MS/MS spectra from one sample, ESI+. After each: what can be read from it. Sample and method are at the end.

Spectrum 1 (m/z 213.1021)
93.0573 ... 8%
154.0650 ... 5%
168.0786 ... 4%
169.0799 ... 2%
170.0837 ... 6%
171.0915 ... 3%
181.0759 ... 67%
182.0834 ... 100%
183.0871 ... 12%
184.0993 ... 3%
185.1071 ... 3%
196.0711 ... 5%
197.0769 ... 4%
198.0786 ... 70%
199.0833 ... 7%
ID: Likely formula C13H12N2O ([M+H]+, ion C13H13N2O+). Confidence 0.95.
Candidates for C13H12N2O [M+H]+, with the chance of each: 1-methoxy-5,10-dihydrophenazine, COc1cccc2c1Nc1ccccc1N2, p=0.25; 2-methoxy-9H-carbazol-3-amine, COc1cc2[nH]c3ccccc3c2cc1N, p=0.16; COc1cc(N)cc2c1[nH]c1ccccc12 (in silico), p=0.08; 2-methoxy-5,10-dihydrophenazine, COc1ccc2c(c1)Nc1ccccc1N2, p=0.07; other, p=0.44
Peaks: 198.0786 C12H10N2O+•; 182.0834 C12H10N2+•; 181.0759 C12H9N2+ (CH4O lost); 154.0650 C11H8N+ (C2H5NO lost)

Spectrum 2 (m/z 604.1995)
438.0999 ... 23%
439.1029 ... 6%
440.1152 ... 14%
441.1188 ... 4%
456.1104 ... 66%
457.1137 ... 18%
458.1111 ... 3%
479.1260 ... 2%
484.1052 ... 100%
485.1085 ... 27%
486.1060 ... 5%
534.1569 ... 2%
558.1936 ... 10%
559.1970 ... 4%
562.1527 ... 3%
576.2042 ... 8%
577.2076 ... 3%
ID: No confident match or formula.

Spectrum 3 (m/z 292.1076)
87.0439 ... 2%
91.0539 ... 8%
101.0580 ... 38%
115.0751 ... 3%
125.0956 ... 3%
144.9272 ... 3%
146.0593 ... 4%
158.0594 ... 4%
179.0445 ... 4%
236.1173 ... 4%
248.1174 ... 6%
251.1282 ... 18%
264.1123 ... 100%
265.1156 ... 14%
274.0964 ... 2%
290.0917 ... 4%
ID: Likely formula C17H13N3O2 ([M+H]+, ion C17H14N3O2+). Confidence 0.74.
Peaks: 264.1123 C16H14N3O+ (CO lost); 248.1174 C16H14N3+ (CO2 lost); 146.0593 C9H8NO+ (C8H6N2O lost); 91.0539 C7H7+

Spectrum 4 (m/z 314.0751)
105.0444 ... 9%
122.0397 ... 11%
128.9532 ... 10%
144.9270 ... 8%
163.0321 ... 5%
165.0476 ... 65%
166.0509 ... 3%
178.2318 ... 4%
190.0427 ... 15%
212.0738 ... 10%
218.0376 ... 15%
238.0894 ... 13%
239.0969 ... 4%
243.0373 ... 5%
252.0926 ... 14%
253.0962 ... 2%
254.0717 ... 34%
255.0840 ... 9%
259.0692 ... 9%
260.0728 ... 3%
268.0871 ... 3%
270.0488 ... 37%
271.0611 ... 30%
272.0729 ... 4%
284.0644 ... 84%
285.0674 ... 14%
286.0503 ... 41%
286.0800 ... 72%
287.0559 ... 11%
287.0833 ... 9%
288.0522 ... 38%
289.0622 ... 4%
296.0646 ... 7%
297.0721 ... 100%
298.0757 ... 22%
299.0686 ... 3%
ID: Ion C16H13FN3OS+; neutral C16H12FN3OS, RDBE 12; structure open.
Peaks: 297.0721 C16H12FN3S+•; 296.0646 C16H11FN3S+ (H2O lost); 286.0800 C15H13FN3S+ (CO lost); 284.0644 C15H11FN3S+ (CH2O lost); 270.0488 C14H9FN3S+ (C2H4O lost); 259.0692 C14H12FN2S+ (C2HNO lost); 254.0717 C14H9FN3O+ (C2H4S lost); 252.0926 C15H11FN3+ (CH2OS lost); 238.0894 C15H11FN2+•; 218.0376 C10H8N3OS+ (C6H5F lost); 212.0738 C13H9FN2+•; 190.0427 C9H8N3S+ (C7H5FO lost); 165.0476 C8H9N2S+ (C8H4FNO lost); 163.0321 C8H7N2S+ (C8H6FNO lost); 122.0397 C7H5FN+ (C9H8N2OS lost); 105.0444 C6H5N2+

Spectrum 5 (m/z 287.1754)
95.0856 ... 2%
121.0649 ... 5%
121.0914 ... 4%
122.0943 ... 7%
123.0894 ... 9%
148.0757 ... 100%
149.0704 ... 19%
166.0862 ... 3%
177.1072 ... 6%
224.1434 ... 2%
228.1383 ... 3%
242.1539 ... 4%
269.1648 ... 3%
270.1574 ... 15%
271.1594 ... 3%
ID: Likely formula C17H22N2O2 ([M+H]+, ion C17H23N2O2+). Confidence 0.83.
Peaks: 149.0704 C8H9N2O+ (C9H14O lost); 148.0757 C9H10NO+ (C8H13NO lost); 121.0649 C8H9O+ (C9H14N2O lost)

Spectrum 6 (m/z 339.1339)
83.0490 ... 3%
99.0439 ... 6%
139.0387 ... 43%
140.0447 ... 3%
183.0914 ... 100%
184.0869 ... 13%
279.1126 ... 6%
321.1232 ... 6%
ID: Best ion formula, uncertain: C19H19N2O4+. Confidence 0.86.
Peaks: 321.1232 C19H17N2O3+ (H2O lost); 279.1126 C17H15N2O2+ (C2H4O2 lost); 183.0914 C12H11N2+ (C7H8O4 lost); 139.0387 C7H7O3+; 99.0439 C5H7O2+

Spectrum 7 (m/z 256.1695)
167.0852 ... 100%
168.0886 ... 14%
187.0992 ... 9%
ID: Composition C17H22NO+; not identified further. Class: Benzene and substituted derivatives. Confidence 1.00.
Peaks: 167.0852 C13H11+ (C4H11NO lost)

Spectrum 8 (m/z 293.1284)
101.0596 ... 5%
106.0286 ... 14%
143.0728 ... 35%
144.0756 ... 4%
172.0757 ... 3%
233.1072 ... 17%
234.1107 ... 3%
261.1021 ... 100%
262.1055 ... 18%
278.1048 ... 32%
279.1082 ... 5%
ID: Likely formula C18H16N2O2 ([M+H]+, ion C18H17N2O2+). Confidence 0.89.
Candidates for C18H16N2O2 [M+H]+, with the chance of each: 2-methoxy-4-[(E)-2-(3-phenyl-1H-pyrazol-5-yl)ethenyl]phenol, COc1cc(C=Cc2cc(-c3ccccc3)n[nH]2)ccc1O, p=0.11; other, p=0.89
Peaks: 278.1048 C17H14N2O2+•; 261.1021 C17H13N2O+ (CH4O lost); 233.1072 C16H13N2+ (C2H4O2 lost); 143.0728 C10H9N+•; 106.0286 C6H4NO+ (C12H13NO lost); 101.0596 C5H9O2+ (C13H8N2 lost)

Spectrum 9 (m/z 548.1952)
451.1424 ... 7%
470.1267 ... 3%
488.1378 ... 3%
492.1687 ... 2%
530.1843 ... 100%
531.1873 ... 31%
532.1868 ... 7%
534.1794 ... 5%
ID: No confident match or formula.

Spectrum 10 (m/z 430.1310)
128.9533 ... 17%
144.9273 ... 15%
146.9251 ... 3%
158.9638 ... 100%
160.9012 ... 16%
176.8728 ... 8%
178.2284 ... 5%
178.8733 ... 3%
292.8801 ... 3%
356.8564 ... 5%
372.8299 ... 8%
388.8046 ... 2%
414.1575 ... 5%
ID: No annotation.

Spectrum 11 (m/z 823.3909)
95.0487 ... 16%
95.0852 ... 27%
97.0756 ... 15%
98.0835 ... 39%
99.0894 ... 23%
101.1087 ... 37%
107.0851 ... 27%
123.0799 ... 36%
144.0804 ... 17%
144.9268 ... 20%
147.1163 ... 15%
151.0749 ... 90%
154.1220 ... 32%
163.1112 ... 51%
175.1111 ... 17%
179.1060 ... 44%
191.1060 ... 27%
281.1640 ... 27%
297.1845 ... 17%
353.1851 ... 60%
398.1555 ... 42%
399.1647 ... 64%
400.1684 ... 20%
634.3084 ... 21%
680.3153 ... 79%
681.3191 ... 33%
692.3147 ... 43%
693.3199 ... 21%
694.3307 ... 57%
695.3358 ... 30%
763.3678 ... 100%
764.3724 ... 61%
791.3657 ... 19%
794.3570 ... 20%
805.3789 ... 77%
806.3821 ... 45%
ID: Likely formula C46H54N4O10 ([M+H]+, ion C46H55N4O10+). Confidence 0.98.
Candidates for C46H54N4O10 [M+H]+, with the chance of each: Vinformide, CCC12CN3CCc4c([nH]c5ccccc45)C(C(=O)OC)(c4cc5c(cc4OC)N(C=O)C4C(O)(C(=O)OC)C(OC(C)=O)C6(CC)C=CCN7CCC54C76)CC(C3)C1O2, p=0.13; CCC1(O)CN2CCC34C(=Nc5ccccc53)C(C(=O)OC)(c3cc5c(cc3OC)N(C=O)C3C(O)(C(=O)OC)C(OC(C)=O)C6(CC)C=CCN7CCC53C76)CC(C2)C14, p=0.03; other, p=0.84
Peaks: 805.3789 C46H53N4O9+ (H2O lost); 791.3657 C45H51N4O9+ (CH4O lost); 763.3678 C44H51N4O8+ (C2H4O2 lost); 695.3358 C44H45N3O5+•; 694.3307 C37H48N3O10+ (C9H7N lost); 692.3147 C37H46N3O10+ (C9H9N lost); 680.3153 C36H46N3O10+ (C10H9N lost); 634.3084 C44H42O4+•; 398.1555 C17H24N3O8+; 353.1851 C21H25N2O3+; 297.1845 C20H25O2+; 281.1640 C18H21N2O+; 191.1060 C12H15O2+; 179.1060 C11H15O2+; 175.1111 C12H15O+; 163.1112 C11H15O+; 154.1220 C9H16NO+; 151.0749 C9H11O2+; 147.1163 C11H15+; 144.0804 C10H10N+; 123.0799 C8H11O+; 107.0851 C8H11+; 97.0756 C5H9N2+; 95.0852 C7H11+; 95.0487 C6H7O+

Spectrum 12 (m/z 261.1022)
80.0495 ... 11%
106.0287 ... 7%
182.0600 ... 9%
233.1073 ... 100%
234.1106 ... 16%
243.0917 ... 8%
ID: Best ion formula, uncertain: C17H13N2O+. Confidence 0.80.
Peaks: 243.0917 C17H11N2+ (H2O lost); 233.1073 C16H13N2+ (CO lost); 182.0600 C12H8NO+ (C5H5N lost); 106.0287 C6H4NO+ (C11H9N lost); 80.0495 C5H6N+ (C12H7NO lost)
